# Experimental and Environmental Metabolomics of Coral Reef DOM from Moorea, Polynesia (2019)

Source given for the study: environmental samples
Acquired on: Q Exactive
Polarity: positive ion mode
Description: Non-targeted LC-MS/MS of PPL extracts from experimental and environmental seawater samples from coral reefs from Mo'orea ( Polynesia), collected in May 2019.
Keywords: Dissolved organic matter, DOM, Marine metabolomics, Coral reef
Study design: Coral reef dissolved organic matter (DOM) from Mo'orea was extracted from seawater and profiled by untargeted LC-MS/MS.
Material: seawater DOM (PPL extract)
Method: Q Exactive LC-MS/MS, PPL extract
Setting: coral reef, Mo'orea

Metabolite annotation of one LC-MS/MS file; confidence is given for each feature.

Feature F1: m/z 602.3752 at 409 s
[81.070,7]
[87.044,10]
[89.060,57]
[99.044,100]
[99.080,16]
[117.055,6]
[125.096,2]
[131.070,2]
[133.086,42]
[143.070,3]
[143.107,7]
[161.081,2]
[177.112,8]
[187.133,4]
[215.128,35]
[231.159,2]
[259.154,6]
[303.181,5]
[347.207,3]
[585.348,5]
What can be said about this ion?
Peaks explained: 215.128 C11H19O4+, 99.080 C6H11O+, 99.044 C5H7O2+, 89.060 C4H9O2+. C27H56NO13+; most likely C27H52O13 as [M+NH4]+. No structure assigned.

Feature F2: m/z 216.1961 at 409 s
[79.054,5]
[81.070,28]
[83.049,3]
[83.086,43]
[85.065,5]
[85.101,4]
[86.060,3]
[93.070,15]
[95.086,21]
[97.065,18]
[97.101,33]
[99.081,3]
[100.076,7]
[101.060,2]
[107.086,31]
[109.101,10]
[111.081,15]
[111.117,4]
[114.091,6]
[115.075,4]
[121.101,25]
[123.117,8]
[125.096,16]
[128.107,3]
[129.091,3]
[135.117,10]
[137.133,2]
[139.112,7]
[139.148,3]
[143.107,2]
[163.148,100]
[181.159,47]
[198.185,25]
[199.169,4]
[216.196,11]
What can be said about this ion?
Assigned ions: 181.159 C12H21O+, 163.148 C12H19+, 83.086 C6H11+. Ion formula C12H26NO2+; adduct and structure open.

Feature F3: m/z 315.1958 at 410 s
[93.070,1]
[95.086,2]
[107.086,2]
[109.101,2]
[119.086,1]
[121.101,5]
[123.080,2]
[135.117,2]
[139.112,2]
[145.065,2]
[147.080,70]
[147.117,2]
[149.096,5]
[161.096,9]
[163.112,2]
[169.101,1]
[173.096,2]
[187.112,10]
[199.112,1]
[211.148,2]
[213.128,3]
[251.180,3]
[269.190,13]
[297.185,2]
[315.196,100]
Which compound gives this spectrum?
Assigned ions: 269.190 C19H25O+, 187.112 C13H15O+, 161.096 C11H13O+, 149.096 C10H13O+, 147.080 C10H11O+, 121.101 C9H13+. Ion formula C20H27O3+; adduct and structure open.

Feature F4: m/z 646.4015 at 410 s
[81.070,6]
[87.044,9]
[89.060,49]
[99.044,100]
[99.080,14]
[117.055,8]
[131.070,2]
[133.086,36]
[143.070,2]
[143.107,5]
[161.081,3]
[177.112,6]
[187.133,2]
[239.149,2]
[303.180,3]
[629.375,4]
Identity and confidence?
Assigned ions: 177.112 C8H17O4+, 117.055 C5H9O3+, 99.080 C6H11O+, 99.044 C5H7O2+, 89.060 C4H9O2+, 87.044 C4H7O2+. C29H60NO14+; most likely C29H56O14 as [M+NH4]+. No structure assigned. Likely class: Carboxylic acids and derivatives.
Structure candidates for C29H56O14 [M+NH4]+, most likely first: 0.21 C#CCOCCOCCOCCOCCOCCOCCOCCOCCOCCOCCOCCOCCOCCO; 0.79 other

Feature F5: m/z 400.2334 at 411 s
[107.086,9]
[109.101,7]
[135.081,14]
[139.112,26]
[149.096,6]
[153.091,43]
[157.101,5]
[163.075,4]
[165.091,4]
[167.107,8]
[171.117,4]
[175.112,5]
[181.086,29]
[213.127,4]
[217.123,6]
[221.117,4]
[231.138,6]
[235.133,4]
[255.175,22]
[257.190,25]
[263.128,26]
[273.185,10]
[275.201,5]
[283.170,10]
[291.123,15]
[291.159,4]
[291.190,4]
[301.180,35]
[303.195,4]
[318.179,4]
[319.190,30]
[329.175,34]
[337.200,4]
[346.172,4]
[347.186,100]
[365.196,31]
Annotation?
Main product ions: 347.186 C20H27O5+, 329.175 C20H25O4+, 301.180 C19H25O3+, 153.091 C9H13O2+. C20H34NO7+; most likely C20H30O7 as [M+NH4]+. No structure assigned.

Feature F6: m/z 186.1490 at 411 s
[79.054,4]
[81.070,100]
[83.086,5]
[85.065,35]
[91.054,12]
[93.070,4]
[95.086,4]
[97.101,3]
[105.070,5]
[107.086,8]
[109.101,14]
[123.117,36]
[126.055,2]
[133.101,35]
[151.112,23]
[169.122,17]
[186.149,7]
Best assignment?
Peaks explained: 169.122 C10H17O2+, 151.112 C10H15O+, 123.117 C9H15+, 109.101 C8H13+, 85.065 C5H9O+, 81.070 C6H9+. Ion formula C10H20NO2+; adduct and structure open.

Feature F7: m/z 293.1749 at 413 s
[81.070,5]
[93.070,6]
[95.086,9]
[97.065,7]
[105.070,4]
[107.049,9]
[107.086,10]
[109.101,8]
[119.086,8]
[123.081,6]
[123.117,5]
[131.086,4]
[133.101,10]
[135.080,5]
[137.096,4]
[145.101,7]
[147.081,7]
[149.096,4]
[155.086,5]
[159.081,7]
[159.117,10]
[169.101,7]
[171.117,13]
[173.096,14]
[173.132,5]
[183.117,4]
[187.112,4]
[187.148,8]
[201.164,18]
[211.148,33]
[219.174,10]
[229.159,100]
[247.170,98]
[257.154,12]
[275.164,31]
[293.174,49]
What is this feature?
Fragments: 275.164 C17H23O3+, 247.170 C16H23O2+, 229.159 C16H21O+, 211.148 C16H19+. Ion formula C17H25O4+; adduct and structure open.

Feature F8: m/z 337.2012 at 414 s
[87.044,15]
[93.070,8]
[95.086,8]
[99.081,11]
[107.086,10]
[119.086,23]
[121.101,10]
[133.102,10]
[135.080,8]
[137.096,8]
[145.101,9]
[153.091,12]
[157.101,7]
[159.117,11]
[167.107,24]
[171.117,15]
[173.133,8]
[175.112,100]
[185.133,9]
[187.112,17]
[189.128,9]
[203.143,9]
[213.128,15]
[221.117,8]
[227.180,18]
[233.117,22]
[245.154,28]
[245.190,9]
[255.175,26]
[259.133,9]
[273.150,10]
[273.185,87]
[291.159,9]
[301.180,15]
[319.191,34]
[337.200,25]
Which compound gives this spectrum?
Peaks explained: 319.191 C19H27O4+, 273.185 C18H25O2+, 175.112 C12H15O+. Ion formula C19H29O5+; adduct and structure open.

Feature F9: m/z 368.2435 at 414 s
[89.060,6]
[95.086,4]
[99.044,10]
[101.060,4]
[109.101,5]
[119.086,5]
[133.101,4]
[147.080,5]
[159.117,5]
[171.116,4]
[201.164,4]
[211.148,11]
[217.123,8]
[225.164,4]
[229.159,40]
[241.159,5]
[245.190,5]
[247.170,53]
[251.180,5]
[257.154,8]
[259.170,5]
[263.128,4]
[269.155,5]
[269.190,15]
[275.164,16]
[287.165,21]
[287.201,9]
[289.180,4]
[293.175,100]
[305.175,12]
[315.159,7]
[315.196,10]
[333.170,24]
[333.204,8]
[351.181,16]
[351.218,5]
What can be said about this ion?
Main product ions: 293.175 C17H25O4+, 287.165 C18H23O3+, 247.170 C16H23O2+. C20H34NO5+; most likely C20H30O5 as [M+NH4]+. No structure assigned.
Structure candidates for C20H30O5 [M+NH4]+, most likely first: 0.11 CC1C(=O)C23CC(O)C4C(C)(C(=O)O)CCCC4(C)C2(O)CCC1C3; 0.07 CC1(C(=O)O)CCCC2(C)C1CCC13OC1C1(C(C)(C)O)OC1CC23; 0.82 other

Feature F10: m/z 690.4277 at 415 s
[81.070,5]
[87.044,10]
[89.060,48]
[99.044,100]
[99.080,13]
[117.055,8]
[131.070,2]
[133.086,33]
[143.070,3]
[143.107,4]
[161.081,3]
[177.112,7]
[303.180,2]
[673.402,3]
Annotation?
Fragments: 99.080 C6H11O+, 99.044 C5H7O2+, 89.060 C4H9O2+. C31H64NO15+; most likely C31H60O15 as [M+NH4]+. No structure assigned.
Structure candidates for C31H60O15 [M+NH4]+, most likely first: 0.19 C#CCOCCOCCOCCOCCOCCOCCOCCOCCOCCOCCOCCOCCOCCOCCO; 0.06 C=CC(=O)OCCOCCOCCOCCOCCOCCOCCOCCOCCOCCOCCOCCOCCOCC; 0.75 other

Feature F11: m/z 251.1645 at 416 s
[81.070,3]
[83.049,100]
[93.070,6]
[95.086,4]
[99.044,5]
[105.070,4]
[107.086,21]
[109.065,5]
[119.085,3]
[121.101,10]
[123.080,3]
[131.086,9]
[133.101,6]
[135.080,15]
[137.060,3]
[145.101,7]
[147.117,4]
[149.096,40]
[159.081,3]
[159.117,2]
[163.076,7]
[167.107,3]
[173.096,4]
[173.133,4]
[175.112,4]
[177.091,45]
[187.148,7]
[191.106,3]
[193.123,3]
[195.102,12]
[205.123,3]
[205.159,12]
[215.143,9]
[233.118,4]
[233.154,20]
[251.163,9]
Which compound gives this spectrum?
Fragments: 233.154 C15H21O2+, 177.091 C11H13O2+, 149.096 C10H13O+, 135.080 C9H11O+, 107.086 C8H11+, 83.049 C5H7O+. Ion formula C15H23O3+; adduct and structure open.

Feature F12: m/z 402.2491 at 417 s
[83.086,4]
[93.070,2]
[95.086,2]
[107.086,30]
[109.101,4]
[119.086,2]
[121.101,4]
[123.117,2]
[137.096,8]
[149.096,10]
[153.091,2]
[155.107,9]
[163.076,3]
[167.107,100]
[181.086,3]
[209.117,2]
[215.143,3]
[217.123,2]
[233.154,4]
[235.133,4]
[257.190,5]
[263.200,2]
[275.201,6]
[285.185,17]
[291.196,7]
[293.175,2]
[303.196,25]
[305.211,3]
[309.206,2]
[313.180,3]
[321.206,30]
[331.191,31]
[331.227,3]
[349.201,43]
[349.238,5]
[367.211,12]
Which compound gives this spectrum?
Fragments: 349.201 C20H29O5+, 331.191 C20H27O4+, 321.206 C19H29O4+, 303.196 C19H27O3+, 167.107 C10H15O2+, 107.086 C8H11+. C20H36NO7+; most likely C20H32O7 as [M+NH4]+. No structure assigned.

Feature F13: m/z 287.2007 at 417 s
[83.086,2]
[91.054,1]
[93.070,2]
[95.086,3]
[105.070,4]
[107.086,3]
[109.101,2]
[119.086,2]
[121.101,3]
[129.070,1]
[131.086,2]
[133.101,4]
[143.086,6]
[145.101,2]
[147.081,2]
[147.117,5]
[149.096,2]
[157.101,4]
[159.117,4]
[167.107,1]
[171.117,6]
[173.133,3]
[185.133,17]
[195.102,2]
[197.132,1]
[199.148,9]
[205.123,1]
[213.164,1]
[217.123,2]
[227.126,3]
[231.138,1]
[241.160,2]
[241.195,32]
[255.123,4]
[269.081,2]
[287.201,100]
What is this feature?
Main product ions: 241.195 C18H25+, 199.148 C15H19+, 185.133 C14H17+, 171.117 C13H15+. Ion formula C19H27O2+; adduct and structure open.

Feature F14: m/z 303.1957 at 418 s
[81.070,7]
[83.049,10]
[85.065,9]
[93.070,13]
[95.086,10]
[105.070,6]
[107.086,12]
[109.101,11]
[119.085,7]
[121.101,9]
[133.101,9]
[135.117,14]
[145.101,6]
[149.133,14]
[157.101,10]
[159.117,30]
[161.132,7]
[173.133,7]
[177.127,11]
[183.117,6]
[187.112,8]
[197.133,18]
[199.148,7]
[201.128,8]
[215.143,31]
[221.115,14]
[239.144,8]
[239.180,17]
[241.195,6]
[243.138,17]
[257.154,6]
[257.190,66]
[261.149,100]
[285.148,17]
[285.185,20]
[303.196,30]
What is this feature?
Main product ions: 261.149 C16H21O3+, 257.190 C18H25O+, 215.143 C15H19O+, 159.117 C12H15+. Ion formula C19H27O3+; adduct and structure open. May be an in-source fragment of F12.

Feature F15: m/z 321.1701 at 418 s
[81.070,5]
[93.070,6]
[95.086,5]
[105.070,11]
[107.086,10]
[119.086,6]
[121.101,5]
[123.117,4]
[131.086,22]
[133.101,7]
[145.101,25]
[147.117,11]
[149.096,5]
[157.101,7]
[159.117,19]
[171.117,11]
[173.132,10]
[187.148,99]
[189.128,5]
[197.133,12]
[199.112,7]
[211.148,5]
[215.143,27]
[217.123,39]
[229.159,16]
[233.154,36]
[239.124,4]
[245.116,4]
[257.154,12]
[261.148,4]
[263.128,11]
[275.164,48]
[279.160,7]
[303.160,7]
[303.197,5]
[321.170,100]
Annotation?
Peaks explained: 275.164 C17H23O3+, 233.154 C15H21O2+, 217.123 C14H17O2+, 215.143 C15H19O+, 187.148 C14H19+, 145.101 C11H13+. Best ion formula, uncertain: C18H25O5+.

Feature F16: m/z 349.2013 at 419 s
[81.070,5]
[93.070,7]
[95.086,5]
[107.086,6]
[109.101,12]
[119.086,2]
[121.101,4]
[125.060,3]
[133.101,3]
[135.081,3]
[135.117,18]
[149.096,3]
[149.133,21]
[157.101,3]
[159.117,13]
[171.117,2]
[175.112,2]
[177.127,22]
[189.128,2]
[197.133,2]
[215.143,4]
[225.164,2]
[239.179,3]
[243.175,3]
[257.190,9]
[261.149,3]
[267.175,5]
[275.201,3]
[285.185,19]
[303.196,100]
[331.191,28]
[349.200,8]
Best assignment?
Fragment formulas: 331.191 C20H27O4+, 303.196 C19H27O3+, 285.185 C19H25O2+, 177.127 C12H17O+, 149.133 C11H17+, 135.117 C10H15+. Ion formula C20H29O5+; adduct and structure open.

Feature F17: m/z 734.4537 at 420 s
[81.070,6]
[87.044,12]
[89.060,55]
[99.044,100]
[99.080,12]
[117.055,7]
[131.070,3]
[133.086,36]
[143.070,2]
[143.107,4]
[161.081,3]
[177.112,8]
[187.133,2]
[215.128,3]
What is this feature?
Fragments: 99.080 C6H11O+, 99.044 C5H7O2+, 89.060 C4H9O2+, 87.044 C4H7O2+. C33H68NO16+; most likely C33H64O16 as [M+NH4]+. No structure assigned.

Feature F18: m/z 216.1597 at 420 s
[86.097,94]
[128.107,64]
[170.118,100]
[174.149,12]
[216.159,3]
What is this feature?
Fragments: 170.118 C9H16NO2+, 128.107 C7H14NO+, 86.097 C5H12N+. Best structure, with high confidence: Ethyl 3-(N-butylacetamido)propionate, CCCCN(CCC(=O)OCC)C(C)=O (C11H21NO3, [M+H]+). Likely class: Carboxylic acids and derivatives.
Structure candidates for C11H21NO3 [M+H]+, most likely first: 0.96 Ethyl 3-(N-butylacetamido)propionate, CCCCN(CCC(=O)OCC)C(C)=O; 0.04 other
